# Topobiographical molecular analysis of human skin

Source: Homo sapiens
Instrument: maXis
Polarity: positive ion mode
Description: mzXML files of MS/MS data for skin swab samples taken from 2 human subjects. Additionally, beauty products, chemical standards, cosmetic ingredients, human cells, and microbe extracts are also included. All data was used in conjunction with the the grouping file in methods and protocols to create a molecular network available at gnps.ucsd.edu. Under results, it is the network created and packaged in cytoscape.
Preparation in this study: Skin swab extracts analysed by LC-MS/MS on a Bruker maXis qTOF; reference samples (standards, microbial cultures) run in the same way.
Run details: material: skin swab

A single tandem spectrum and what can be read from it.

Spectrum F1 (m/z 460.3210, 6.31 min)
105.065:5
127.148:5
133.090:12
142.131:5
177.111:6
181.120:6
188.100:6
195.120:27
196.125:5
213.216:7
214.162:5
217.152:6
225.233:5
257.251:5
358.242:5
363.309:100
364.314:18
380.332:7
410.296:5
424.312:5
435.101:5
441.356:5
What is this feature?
Ion formula C22H47NNaO7+; adduct and structure open. This ion alone may not settle the call. Estimated probability 0.93.
Peaks: 363.309 C20H43O5+; 195.120 C8H19O5+; 177.111 C8H17O4+; 127.148 C9H19+
